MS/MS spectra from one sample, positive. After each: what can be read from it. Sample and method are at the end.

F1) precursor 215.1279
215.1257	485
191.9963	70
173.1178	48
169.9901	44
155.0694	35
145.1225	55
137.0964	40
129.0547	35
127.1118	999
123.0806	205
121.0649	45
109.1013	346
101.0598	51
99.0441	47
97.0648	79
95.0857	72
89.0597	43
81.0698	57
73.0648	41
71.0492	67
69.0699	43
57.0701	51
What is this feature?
Ion C11H19O4+, likely [M+H]+ of C11H18O4; structure open. Estimated probability 0.94. It comes off at 2092 s.
Peak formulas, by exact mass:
  57.0701: C4H9+
  69.0699: C5H9+
  71.0492: C4H7O+
  73.0648: C4H9O+
  81.0698: C6H9+
  89.0597: C4H9O2+
  95.0857: C7H11+
  97.0648: C6H9O+
  99.0441: C5H7O2+
  101.0598: C5H9O2+
  109.1013: C8H13+
  121.0649: C8H9O+ (loss of C3H10O3)
  123.0806: C8H11O+ (loss of C3H8O3)
  127.1118: C8H15O+ (loss of C3H4O3)
  137.0964: C9H13O+ (loss of C2H6O3)
  145.1225: C8H17O2+ (loss of C3H2O2)
  173.1178: C9H17O3+ (loss of C2H2O)
  215.1257: C11H19O4+ (precursor)

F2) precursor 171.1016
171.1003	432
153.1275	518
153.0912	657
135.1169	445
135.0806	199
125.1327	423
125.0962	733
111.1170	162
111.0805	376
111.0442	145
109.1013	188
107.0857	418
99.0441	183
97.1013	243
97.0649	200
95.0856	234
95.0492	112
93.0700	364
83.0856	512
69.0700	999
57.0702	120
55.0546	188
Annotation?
Ion C9H15O3+, likely [M+H]+ of C9H14O3; structure open. Estimated probability 0.94. It comes off at 2093 s.
Peak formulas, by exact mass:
  55.0546: C4H7+
  57.0702: C4H9+
  69.0700: C5H9+
  83.0856: C6H11+ (loss of C3H4O3)
  93.0700: C7H9+ (loss of C2H6O3)
  95.0492: C6H7O+ (loss of C3H8O2)
  95.0856: C7H11+ (loss of C2H4O3)
  97.0649: C6H9O+ (loss of C3H6O2)
  97.1013: C7H13+ (loss of C2H2O3)
  99.0441: C5H7O2+ (loss of C4H8O)
  107.0857: C8H11+ (loss of CH2O2 + H2O)
  109.1013: C8H13+ (loss of CH2O3)
  111.0442: C6H7O2+ (loss of C3H8O)
  111.0805: C7H11O+ (loss of C2H4O2)
  125.0962: C8H13O+ (loss of CH2O2)
  135.0806: C9H11O+ (loss of 2 H2O)
  153.0912: C9H13O2+ (loss of H2O)
  171.1003: C9H15O3+ (precursor)

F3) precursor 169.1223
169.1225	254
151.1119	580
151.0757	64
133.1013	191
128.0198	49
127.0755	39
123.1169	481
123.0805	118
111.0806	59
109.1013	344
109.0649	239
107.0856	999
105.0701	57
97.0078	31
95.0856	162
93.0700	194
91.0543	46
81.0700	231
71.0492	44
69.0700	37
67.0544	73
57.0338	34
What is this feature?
Ion C10H17O2+, likely [M+H]+ of C10H16O2; structure open. Estimated probability 0.97. It comes off at 2095 s.
Peak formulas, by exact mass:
  67.0544: C5H7+
  71.0492: C4H7O+ (loss of C6H10O)
  81.0700: C6H9+ (loss of C4H8O2)
  91.0543: C7H7+ (loss of C3H10O2)
  93.0700: C7H9+ (loss of C3H8O2)
  95.0856: C7H11+ (loss of C3H6O2)
  105.0701: C8H9+ (loss of C2H8O2)
  107.0856: C8H11+ (loss of C2H6O2)
  109.0649: C7H9O+ (loss of C3H8O)
  109.1013: C8H13+ (loss of C2H4O2)
  111.0806: C7H11O+ (loss of C3H6O)
  123.0805: C8H11O+ (loss of C2H6O)
  123.1169: C9H15+ (loss of CH2O2)
  133.1013: C10H13+ (loss of 2 H2O)
  151.1119: C10H15O+ (loss of H2O)
  169.1225: C10H17O2+ (precursor)

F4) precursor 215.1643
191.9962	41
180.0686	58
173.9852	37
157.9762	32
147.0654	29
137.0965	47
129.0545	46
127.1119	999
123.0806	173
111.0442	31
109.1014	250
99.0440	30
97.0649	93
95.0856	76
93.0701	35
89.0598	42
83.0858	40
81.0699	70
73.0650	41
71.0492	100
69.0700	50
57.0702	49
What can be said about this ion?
Ion C12H23O3+, likely [M+H]+ of C12H22O3; structure open. Estimated probability 0.91. It comes off at 2095 s.
Peak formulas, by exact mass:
  57.0702: C4H9+
  69.0700: C5H9+
  71.0492: C4H7O+
  73.0650: C4H9O+
  81.0699: C6H9+
  83.0858: C6H11+
  95.0856: C7H11+
  97.0649: C6H9O+
  109.1014: C8H13+
  127.1119: C8H15O+ (loss of C4H8O2)
  129.0545: C6H9O3+ (loss of C6H14)
  137.0965: C9H13O+ (loss of C3H10O2)

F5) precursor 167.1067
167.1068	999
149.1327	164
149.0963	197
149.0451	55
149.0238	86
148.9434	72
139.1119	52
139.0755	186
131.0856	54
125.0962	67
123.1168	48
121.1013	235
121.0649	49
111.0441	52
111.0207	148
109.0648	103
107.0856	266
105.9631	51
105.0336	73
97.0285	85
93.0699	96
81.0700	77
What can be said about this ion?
Ion formula C10H15O2+; adduct and structure open. Estimated probability 1.00. It comes off at 2098 s.
Peak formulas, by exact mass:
  81.0700: C6H9+ (loss of C4H6O2)
  93.0699: C7H9+ (loss of C3H6O2)
  97.0285: C5H5O2+ (loss of C5H10)
  105.0336: C7H5O+ (loss of C3H10O)
  107.0856: C8H11+ (loss of C2H4O2)
  109.0648: C7H9O+ (loss of C3H6O)
  111.0441: C6H7O2+ (loss of C4H8)
  121.0649: C8H9O+ (loss of C2H6O)
  121.1013: C9H13+ (loss of CH2O2)
  123.1168: C9H15+ (loss of CO2)
  125.0962: C8H13O+ (loss of C2H2O)
  131.0856: C10H11+ (loss of 2 H2O)
  139.0755: C8H11O2+ (loss of C2H4)
  139.1119: C9H15O+ (loss of CO)
  149.0963: C10H13O+ (loss of H2O)
  167.1068: C10H15O2+ (precursor)

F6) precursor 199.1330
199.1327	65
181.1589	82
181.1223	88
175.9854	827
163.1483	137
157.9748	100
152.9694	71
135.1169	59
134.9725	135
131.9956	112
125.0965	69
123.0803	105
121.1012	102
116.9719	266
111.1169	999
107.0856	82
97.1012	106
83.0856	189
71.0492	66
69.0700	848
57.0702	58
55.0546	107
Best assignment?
Ion formula C11H19O3+; adduct and structure open. Estimated probability 0.99. It comes off at 2099 s.
Peak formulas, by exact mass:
  55.0546: C4H7+
  57.0702: C4H9+
  69.0700: C5H9+
  71.0492: C4H7O+
  83.0856: C6H11+
  97.1012: C7H13+
  107.0856: C8H11+ (loss of C3H8O3)
  111.1169: C8H15+ (loss of C3H4O3)
  121.1012: C9H13+ (loss of C2H6O3)
  123.0803: C8H11O+ (loss of C3H8O2)
  125.0965: C8H13O+ (loss of C3H6O2)
  135.1169: C10H15+ (loss of CH2O2 + H2O)
  181.1223: C11H17O2+ (loss of H2O)
  199.1327: C11H19O3+ (precursor)

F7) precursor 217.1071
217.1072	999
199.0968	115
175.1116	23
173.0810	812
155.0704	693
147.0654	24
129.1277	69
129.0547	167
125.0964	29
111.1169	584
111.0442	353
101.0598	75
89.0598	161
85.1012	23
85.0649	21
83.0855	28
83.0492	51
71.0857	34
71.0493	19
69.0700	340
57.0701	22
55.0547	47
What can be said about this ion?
Best ion formula, uncertain: C10H17O5+. Estimated probability 0.82. It comes off at 2101 s.
Peak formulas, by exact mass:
  55.0547: C4H7+
  69.0700: C5H9+
  71.0857: C5H11+
  83.0492: C5H7O+
  89.0598: C4H9O2+
  101.0598: C5H9O2+
  111.0442: C6H7O2+
  111.1169: C8H15+
  129.0547: C6H9O3+ (loss of C4H8O2)
  129.1277: C8H17O+ (loss of C2O4)
  155.0704: C8H11O3+ (loss of C2H6O2)
  173.0810: C8H13O4+ (loss of C2H4O)
  199.0968: C10H15O4+ (loss of H2O)
  217.1072: C10H17O5+ (precursor)

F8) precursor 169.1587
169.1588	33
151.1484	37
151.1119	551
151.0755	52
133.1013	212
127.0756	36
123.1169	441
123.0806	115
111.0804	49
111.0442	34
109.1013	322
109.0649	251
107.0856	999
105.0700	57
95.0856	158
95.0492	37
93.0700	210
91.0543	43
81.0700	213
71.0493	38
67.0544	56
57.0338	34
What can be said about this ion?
Ion C11H21O+, likely [M+H]+ of C11H20O; structure open. Estimated probability 0.90. It comes off at 2104 s.
Peak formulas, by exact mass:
  67.0544: C5H7+
  81.0700: C6H9+ (loss of C5H12O)
  95.0856: C7H11+ (loss of C4H10O)
  107.0856: C8H11+ (loss of C3H10O)
  109.1013: C8H13+ (loss of C3H8O)
  111.0804: C7H11O+ (loss of C4H10)
  123.1169: C9H15+ (loss of C2H6O)
  169.1588: C11H21O+ (precursor)

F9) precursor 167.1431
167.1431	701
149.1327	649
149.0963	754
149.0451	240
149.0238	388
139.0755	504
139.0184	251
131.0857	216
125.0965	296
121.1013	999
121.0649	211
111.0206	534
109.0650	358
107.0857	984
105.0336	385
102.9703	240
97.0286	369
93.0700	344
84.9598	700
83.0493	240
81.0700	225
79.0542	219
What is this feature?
Ion formula C11H19O+; adduct and structure open. Estimated probability 1.00. It comes off at 2105 s.
Peak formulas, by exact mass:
  79.0542: C6H7+ (loss of C5H12O)
  81.0700: C6H9+ (loss of C5H10O)
  83.0493: C5H7O+ (loss of C6H12)
  93.0700: C7H9+ (loss of C4H10O)
  107.0857: C8H11+ (loss of C3H8O)
  109.0650: C7H9O+ (loss of C4H10)
  121.1013: C9H13+ (loss of C2H6O)
  125.0965: C8H13O+ (loss of C3H6)
  149.1327: C11H17+ (loss of H2O)
  167.1431: C11H19O+ (precursor)

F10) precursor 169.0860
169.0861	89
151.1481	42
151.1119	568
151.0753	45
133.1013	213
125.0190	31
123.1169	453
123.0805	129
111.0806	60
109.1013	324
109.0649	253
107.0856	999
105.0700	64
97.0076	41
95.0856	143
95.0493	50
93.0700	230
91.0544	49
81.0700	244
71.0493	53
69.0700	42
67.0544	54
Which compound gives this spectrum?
Ion C9H13O3+, likely [M+H]+ of C9H12O3; structure open. Estimated probability 0.92. It comes off at 2108 s.
Peak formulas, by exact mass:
  67.0544: C5H7+
  69.0700: C5H9+
  71.0493: C4H7O+ (loss of C5H6O2)
  81.0700: C6H9+ (loss of C3H4O3)
  91.0544: C7H7+ (loss of C2H6O3)
  93.0700: C7H9+ (loss of C2H4O3)
  95.0493: C6H7O+ (loss of C3H6O2)
  95.0856: C7H11+ (loss of C2H2O3)
  105.0700: C8H9+ (loss of CH2O2 + H2O)
  107.0856: C8H11+ (loss of CH2O3)
  109.0649: C7H9O+ (loss of C2H4O2)
  111.0806: C7H11O+ (loss of C2H2O2)
  123.0805: C8H11O+ (loss of CH2O2)
  151.0753: C9H11O2+ (loss of H2O)
  169.0861: C9H13O3+ (precursor)

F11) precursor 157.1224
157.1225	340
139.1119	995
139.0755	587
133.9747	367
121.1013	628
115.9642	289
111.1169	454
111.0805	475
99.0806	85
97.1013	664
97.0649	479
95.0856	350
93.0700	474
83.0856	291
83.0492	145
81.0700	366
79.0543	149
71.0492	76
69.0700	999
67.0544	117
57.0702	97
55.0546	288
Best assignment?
Ion C9H17O2+, likely [M+H]+ of C9H16O2; structure open. Estimated probability 0.93. It comes off at 2111 s.
Structure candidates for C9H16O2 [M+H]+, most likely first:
  0.03 Hept-trans-2-en-1-yl acetate, CCCCC=CCOC(C)=O
  0.03 hex-2-en-1-yl propanoate, CCCC=CCOC(=O)CC
  0.03 Delta-nonalactone, CCCCC1CCCC(=O)O1
  0.03 Allyl hexanoate, C=CCOC(=O)CCCCC
  0.88 not listed
Peak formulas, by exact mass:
  55.0546: C4H7+
  57.0702: C4H9+
  67.0544: C5H7+ (loss of C4H10O2)
  69.0700: C5H9+ (loss of C4H8O2)
  71.0492: C4H7O+ (loss of C5H10O)
  79.0543: C6H7+ (loss of C3H10O2)
  81.0700: C6H9+ (loss of C3H8O2)
  83.0492: C5H7O+ (loss of C4H10O)
  83.0856: C6H11+ (loss of C3H6O2)
  93.0700: C7H9+ (loss of C2H8O2)
  95.0856: C7H11+ (loss of C2H6O2)
  97.0649: C6H9O+ (loss of C3H8O)
  97.1013: C7H13+ (loss of C2H4O2)
  99.0806: C6H11O+ (loss of C3H6O)
  111.0805: C7H11O+ (loss of C2H6O)
  111.1169: C8H15+ (loss of CH2O2)
  121.1013: C9H13+ (loss of 2 H2O)
  139.1119: C9H15O+ (loss of H2O)
  157.1225: C9H17O2+ (precursor)

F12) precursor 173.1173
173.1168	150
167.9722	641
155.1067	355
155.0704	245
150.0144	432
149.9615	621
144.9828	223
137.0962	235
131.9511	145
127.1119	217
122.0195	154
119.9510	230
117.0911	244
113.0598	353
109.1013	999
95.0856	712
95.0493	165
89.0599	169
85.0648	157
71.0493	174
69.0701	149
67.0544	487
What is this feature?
Ion C9H17O3+, likely [M+H]+ of C9H16O3; structure open. Estimated probability 0.97. It comes off at 2114 s.
Peak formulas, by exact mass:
  67.0544: C5H7+
  69.0701: C5H9+
  71.0493: C4H7O+
  85.0648: C5H9O+ (loss of C4H8O2)
  89.0599: C4H9O2+ (loss of C5H8O)
  95.0493: C6H7O+ (loss of C3H10O2)
  95.0856: C7H11+ (loss of C2H6O3)
  109.1013: C8H13+ (loss of CH2O2 + H2O)
  113.0598: C6H9O2+ (loss of C3H8O)
  117.0911: C6H13O2+ (loss of C3H4O)
  127.1119: C8H15O+ (loss of CH2O2)
  137.0962: C9H13O+ (loss of 2 H2O)
  155.1067: C9H15O2+ (loss of H2O)
  173.1168: C9H17O3+ (precursor)

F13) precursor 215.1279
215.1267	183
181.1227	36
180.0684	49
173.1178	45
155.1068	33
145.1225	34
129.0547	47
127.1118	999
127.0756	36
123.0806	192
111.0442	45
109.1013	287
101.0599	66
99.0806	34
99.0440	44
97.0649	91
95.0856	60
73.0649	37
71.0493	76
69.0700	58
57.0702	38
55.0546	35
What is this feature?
Ion C11H19O4+, likely [M+H]+ of C11H18O4; structure open. Estimated probability 0.95. It comes off at 2114 s.
Peak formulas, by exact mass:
  69.0700: C5H9+
  71.0493: C4H7O+
  95.0856: C7H11+
  97.0649: C6H9O+
  99.0440: C5H7O2+
  101.0599: C5H9O2+
  109.1013: C8H13+
  111.0442: C6H7O2+
  123.0806: C8H11O+ (loss of C3H8O3)
  127.1118: C8H15O+ (loss of C3H4O3)
  129.0547: C6H9O3+ (loss of C5H10O)
  173.1178: C9H17O3+ (loss of C2H2O)
  215.1267: C11H19O4+ (precursor)

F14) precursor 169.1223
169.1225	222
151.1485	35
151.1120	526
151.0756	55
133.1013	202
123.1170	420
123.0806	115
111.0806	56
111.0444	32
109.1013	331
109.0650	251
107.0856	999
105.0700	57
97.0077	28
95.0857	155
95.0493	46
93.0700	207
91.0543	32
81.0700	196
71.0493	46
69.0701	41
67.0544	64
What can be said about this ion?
Ion C10H17O2+, likely [M+H]+ of C10H16O2; structure open. Estimated probability 0.97. It comes off at 2116 s.
Peak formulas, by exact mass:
  67.0544: C5H7+
  69.0701: C5H9+
  71.0493: C4H7O+ (loss of C6H10O)
  81.0700: C6H9+ (loss of C4H8O2)
  93.0700: C7H9+ (loss of C3H8O2)
  95.0493: C6H7O+ (loss of C4H10O)
  95.0857: C7H11+ (loss of C3H6O2)
  105.0700: C8H9+ (loss of C2H8O2)
  107.0856: C8H11+ (loss of C2H6O2)
  109.0650: C7H9O+ (loss of C3H8O)
  109.1013: C8H13+ (loss of C2H4O2)
  111.0806: C7H11O+ (loss of C3H6O)
  123.0806: C8H11O+ (loss of C2H6O)
  123.1170: C9H15+ (loss of CH2O2)
  133.1013: C10H13+ (loss of 2 H2O)
  151.1120: C10H15O+ (loss of H2O)
  169.1225: C10H17O2+ (precursor)

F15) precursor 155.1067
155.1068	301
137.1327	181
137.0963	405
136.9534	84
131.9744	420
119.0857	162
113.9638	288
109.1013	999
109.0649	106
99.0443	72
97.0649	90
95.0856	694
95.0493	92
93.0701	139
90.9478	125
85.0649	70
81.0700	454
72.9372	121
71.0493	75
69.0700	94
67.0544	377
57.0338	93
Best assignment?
Ion formula C9H15O2+; adduct and structure open. Estimated probability 1.00. It comes off at 2116 s.
Peak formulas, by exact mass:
  57.0338: C3H5O+ (loss of C6H10O)
  67.0544: C5H7+ (loss of C4H8O2)
  69.0700: C5H9+ (loss of C4H6O2)
  71.0493: C4H7O+ (loss of C5H8O)
  81.0700: C6H9+ (loss of C3H6O2)
  85.0649: C5H9O+ (loss of C4H6O)
  93.0701: C7H9+ (loss of C2H6O2)
  95.0493: C6H7O+ (loss of C3H8O)
  95.0856: C7H11+ (loss of C2H4O2)
  97.0649: C6H9O+ (loss of C3H6O)
  99.0443: C5H7O2+ (loss of C4H8)
  109.0649: C7H9O+ (loss of C2H6O)
  109.1013: C8H13+ (loss of CH2O2)
  119.0857: C9H11+ (loss of 2 H2O)
  137.0963: C9H13O+ (loss of H2O)
  155.1068: C9H15O2+ (precursor)

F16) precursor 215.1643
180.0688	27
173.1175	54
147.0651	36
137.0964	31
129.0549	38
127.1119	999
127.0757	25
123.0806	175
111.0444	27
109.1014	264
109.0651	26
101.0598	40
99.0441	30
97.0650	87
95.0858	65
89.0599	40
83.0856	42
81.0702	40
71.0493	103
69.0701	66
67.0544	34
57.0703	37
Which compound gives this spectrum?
Ion formula C12H23O3+; adduct and structure open. Estimated probability 0.99. It comes off at 2116 s.
Peak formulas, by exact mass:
  69.0701: C5H9+
  71.0493: C4H7O+
  83.0856: C6H11+
  95.0858: C7H11+
  97.0650: C6H9O+
  101.0598: C5H9O2+
  109.1014: C8H13+
  127.1119: C8H15O+ (loss of C4H8O2)
  173.1175: C9H17O3+ (loss of C3H6)

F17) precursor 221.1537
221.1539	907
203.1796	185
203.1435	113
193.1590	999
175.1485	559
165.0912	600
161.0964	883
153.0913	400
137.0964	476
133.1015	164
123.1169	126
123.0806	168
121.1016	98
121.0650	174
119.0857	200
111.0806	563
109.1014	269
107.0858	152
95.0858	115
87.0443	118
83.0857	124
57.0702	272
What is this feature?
Ion formula C14H21O2+; adduct and structure open. Estimated probability 1.00. It comes off at 2118 s.
Peak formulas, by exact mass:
  57.0702: C4H9+
  83.0857: C6H11+
  87.0443: C4H7O2+
  95.0858: C7H11+
  107.0858: C8H11+
  109.1014: C8H13+
  111.0806: C7H11O+
  119.0857: C9H11+
  121.0650: C8H9O+
  121.1016: C9H13+
  123.0806: C8H11O+ (loss of C6H10O)
  123.1169: C9H15+ (loss of C5H6O2)
  133.1015: C10H13+ (loss of C4H8O2)
  137.0964: C9H13O+ (loss of C5H8O)
  153.0913: C9H13O2+ (loss of C5H8)
  161.0964: C11H13O+ (loss of C3H8O)
  165.0912: C10H13O2+ (loss of C4H8)
  175.1485: C13H19+ (loss of CH2O2)
  193.1590: C13H21O+ (loss of CO)
  203.1435: C14H19O+ (loss of H2O)
  221.1539: C14H21O2+ (precursor)

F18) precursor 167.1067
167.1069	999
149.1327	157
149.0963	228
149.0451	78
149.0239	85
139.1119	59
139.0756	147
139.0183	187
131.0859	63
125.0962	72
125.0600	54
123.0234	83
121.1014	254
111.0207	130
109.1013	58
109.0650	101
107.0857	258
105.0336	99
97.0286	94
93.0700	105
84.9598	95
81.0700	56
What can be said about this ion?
Ion formula C10H15O2+; adduct and structure open. Estimated probability 0.99. It comes off at 2119 s.
Structure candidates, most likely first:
  0.09 Nepetalactone, CC1=COC(=O)C2C(C)CCC12 as [M+H]+
  0.07 Wine lactone, CC1=CC2OC(=O)C(C)C2CC1 as [M+H]+
  0.07 C=C(C)C1CC(=O)C2(C)OC2C1 as [M+H]+
  0.03 2-(4-hydroxy-4-methylpentyl)-2H-furan-5-one, CC(C)(O)CCCC1C=CC(=O)O1 as [M+H-H2O]+ (in silico)
  0.74 not listed
Peak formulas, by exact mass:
  81.0700: C6H9+ (loss of C4H6O2)
  93.0700: C7H9+ (loss of C3H6O2)
  97.0286: C5H5O2+ (loss of C5H10)
  105.0336: C7H5O+ (loss of C3H10O)
  107.0857: C8H11+ (loss of C2H4O2)
  109.0650: C7H9O+ (loss of C3H6O)
  109.1013: C8H13+ (loss of C2H2O2)
  121.1014: C9H13+ (loss of CH2O2)
  125.0600: C7H9O2+ (loss of C3H6)
  125.0962: C8H13O+ (loss of C2H2O)
  131.0859: C10H11+ (loss of 2 H2O)
  139.0756: C8H11O2+ (loss of C2H4)
  139.1119: C9H15O+ (loss of CO)
  149.0963: C10H13O+ (loss of H2O)
  167.1069: C10H15O2+ (precursor)

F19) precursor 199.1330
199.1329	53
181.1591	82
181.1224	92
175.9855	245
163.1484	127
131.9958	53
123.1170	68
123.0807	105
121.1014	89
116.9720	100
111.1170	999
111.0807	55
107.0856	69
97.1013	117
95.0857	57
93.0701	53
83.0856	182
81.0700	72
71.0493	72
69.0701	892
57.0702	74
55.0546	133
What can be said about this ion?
Ion formula C11H19O3+; adduct and structure open. Estimated probability 0.99. It comes off at 2120 s.
Peak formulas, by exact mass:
  55.0546: C4H7+
  57.0702: C4H9+
  69.0701: C5H9+
  71.0493: C4H7O+
  81.0700: C6H9+
  83.0856: C6H11+
  93.0701: C7H9+
  95.0857: C7H11+
  97.1013: C7H13+
  107.0856: C8H11+ (loss of C3H8O3)
  111.0807: C7H11O+ (loss of C4H8O2)
  111.1170: C8H15+ (loss of C3H4O3)
  121.1014: C9H13+ (loss of C2H6O3)
  123.0807: C8H11O+ (loss of C3H8O2)
  123.1170: C9H15+ (loss of C2H4O3)
  181.1224: C11H17O2+ (loss of H2O)
  199.1329: C11H19O3+ (precursor)

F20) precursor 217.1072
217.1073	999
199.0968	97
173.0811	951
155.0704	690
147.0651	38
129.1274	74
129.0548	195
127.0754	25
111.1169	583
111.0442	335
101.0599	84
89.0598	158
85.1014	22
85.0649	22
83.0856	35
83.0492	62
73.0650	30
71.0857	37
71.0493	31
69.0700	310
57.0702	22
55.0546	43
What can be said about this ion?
Best ion formula, uncertain: C10H17O5+. Estimated probability 0.82. It comes off at 2122 s.
Peak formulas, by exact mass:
  55.0546: C4H7+
  69.0700: C5H9+
  83.0492: C5H7O+
  89.0598: C4H9O2+
  101.0599: C5H9O2+
  111.0442: C6H7O2+
  111.1169: C8H15+
  129.0548: C6H9O3+ (loss of C4H8O2)
  129.1274: C8H17O+ (loss of C2O4)
  155.0704: C8H11O3+ (loss of C2H6O2)
  173.0811: C8H13O4+ (loss of C2H4O)
  199.0968: C10H15O4+ (loss of H2O)
  217.1073: C10H17O5+ (precursor)

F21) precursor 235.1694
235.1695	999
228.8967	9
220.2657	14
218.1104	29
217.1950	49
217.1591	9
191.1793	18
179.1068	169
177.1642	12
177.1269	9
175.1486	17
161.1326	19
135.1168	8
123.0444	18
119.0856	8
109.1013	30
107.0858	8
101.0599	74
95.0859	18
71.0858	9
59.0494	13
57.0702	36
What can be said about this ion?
Ion formula C15H23O2+; adduct and structure open. Estimated probability 1.00. It comes off at 2122 s.
Peak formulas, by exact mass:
  57.0702: C4H9+
  59.0494: C3H7O+
  71.0858: C5H11+
  95.0859: C7H11+
  101.0599: C5H9O2+
  107.0858: C8H11+
  109.1013: C8H13+
  119.0856: C9H11+
  123.0444: C7H7O2+
  135.1168: C10H15+
  161.1326: C12H17+ (loss of C3H6O2)
  175.1486: C13H19+ (loss of C2H4O2)
  177.1269: C12H17O+ (loss of C3H6O)
  177.1642: C13H21+ (loss of C2H2O2)
  179.1068: C11H15O2+ (loss of C4H8)
  191.1793: C14H23+ (loss of CO2)
  217.1591: C15H21O+ (loss of H2O)
  235.1695: C15H23O2+ (precursor)

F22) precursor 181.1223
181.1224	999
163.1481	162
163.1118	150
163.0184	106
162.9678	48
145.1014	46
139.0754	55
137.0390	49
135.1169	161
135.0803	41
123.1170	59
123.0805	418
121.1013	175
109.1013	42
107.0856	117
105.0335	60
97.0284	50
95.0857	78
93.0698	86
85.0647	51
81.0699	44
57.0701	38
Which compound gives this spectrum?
Ion formula C11H17O2+; adduct and structure open. Estimated probability 1.00. It comes off at 2125 s.
Structure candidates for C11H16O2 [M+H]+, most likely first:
  0.10 Dihydroactinidiolide, CC1(C)CCCC2(C)OC(=O)C=C12
  0.04 CC1=C(C)C2(C)CC(=O)OC2(C)C1
  0.86 not listed
Peak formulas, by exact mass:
  57.0701: C4H9+
  81.0699: C6H9+
  85.0647: C5H9O+ (loss of C6H8O)
  93.0698: C7H9+ (loss of C4H8O2)
  95.0857: C7H11+ (loss of C4H6O2)
  97.0284: C5H5O2+ (loss of C6H12)
  107.0856: C8H11+ (loss of C3H6O2)
  109.1013: C8H13+ (loss of C3H4O2)
  121.1013: C9H13+ (loss of C2H4O2)
  123.0805: C8H11O+ (loss of C3H6O)
  123.1170: C9H15+ (loss of C2H2O2)
  135.0803: C9H11O+ (loss of C2H6O)
  135.1169: C10H15+ (loss of CH2O2)
  139.0754: C8H11O2+ (loss of C3H6)
  145.1014: C11H13+ (loss of 2 H2O)
  163.1118: C11H15O+ (loss of H2O)
  181.1224: C11H17O2+ (precursor)

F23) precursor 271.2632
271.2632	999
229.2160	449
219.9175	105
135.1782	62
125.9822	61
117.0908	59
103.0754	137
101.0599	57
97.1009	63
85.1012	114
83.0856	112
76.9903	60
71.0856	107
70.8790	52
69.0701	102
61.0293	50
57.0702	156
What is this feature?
Ion C17H35O2+, likely [M+H]+ of C17H34O2; structure open. Estimated probability 0.93. It comes off at 2126 s.
Structure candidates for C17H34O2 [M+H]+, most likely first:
  0.21 Isopropyl myristate, CCCCCCCCCCCCCC(=O)OC(C)C
  0.06 Propyl tetradecanoate, CCCCCCCCCCCCCC(=O)OCCC
  0.73 not listed
Peak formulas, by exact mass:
  57.0702: C4H9+
  61.0293: C2H5O2+
  69.0701: C5H9+
  71.0856: C5H11+
  83.0856: C6H11+
  85.1012: C6H13+
  97.1009: C7H13+
  101.0599: C5H9O2+
  103.0754: C5H11O2+
  117.0908: C6H13O2+
  229.2160: C14H29O2+ (loss of C3H6)
  271.2632: C17H35O2+ (precursor)

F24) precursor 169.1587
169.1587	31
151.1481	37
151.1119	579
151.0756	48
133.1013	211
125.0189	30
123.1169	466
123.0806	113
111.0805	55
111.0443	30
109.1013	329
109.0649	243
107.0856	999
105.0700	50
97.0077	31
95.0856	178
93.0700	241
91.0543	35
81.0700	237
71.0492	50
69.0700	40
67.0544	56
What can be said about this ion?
Ion C11H21O+, likely [M+H]+ of C11H20O; structure open. Estimated probability 0.90. It comes off at 2126 s.
Peak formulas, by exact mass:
  67.0544: C5H7+
  69.0700: C5H9+
  71.0492: C4H7O+ (loss of C7H14)
  81.0700: C6H9+ (loss of C5H12O)
  95.0856: C7H11+ (loss of C4H10O)
  107.0856: C8H11+ (loss of C3H10O)
  109.1013: C8H13+ (loss of C3H8O)
  111.0805: C7H11O+ (loss of C4H10)
  123.1169: C9H15+ (loss of C2H6O)
  169.1587: C11H21O+ (precursor)

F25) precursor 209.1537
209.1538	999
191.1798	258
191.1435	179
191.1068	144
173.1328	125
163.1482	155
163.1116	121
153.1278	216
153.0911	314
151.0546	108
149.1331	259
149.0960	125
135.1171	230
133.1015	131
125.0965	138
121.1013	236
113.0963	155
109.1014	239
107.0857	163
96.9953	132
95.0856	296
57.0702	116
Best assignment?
Ion formula C13H21O2+; adduct and structure open. Estimated probability 1.00. It comes off at 2127 s.
Peak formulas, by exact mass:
  57.0702: C4H9+
  95.0856: C7H11+
  107.0857: C8H11+
  109.1014: C8H13+
  113.0963: C7H13O+ (loss of C6H8O)
  121.1013: C9H13+ (loss of C4H8O2)
  125.0965: C8H13O+ (loss of C5H8O)
  133.1015: C10H13+ (loss of C3H8O2)
  135.1171: C10H15+ (loss of C3H6O2)
  149.0960: C10H13O+ (loss of C3H8O)
  149.1331: C11H17+ (loss of C2H4O2)
  153.0911: C9H13O2+ (loss of C4H8)
  153.1278: C10H17O+ (loss of C3H4O)
  163.1116: C11H15O+ (loss of C2H6O)
  163.1482: C12H19+ (loss of CH2O2)
  173.1328: C13H17+ (loss of 2 H2O)
  191.1435: C13H19O+ (loss of H2O)
  209.1538: C13H21O2+ (precursor)

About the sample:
Listed for the study as a whole: Synechococcus, environmental samples
MS platform: Q Exactive HF
Preparation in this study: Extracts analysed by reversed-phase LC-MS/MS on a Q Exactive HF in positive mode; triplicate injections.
Run details: method: positive mode LC-MS/MS, Q Exactive HF
Project: DOM Interlab-LCMS 2021 - Lab24
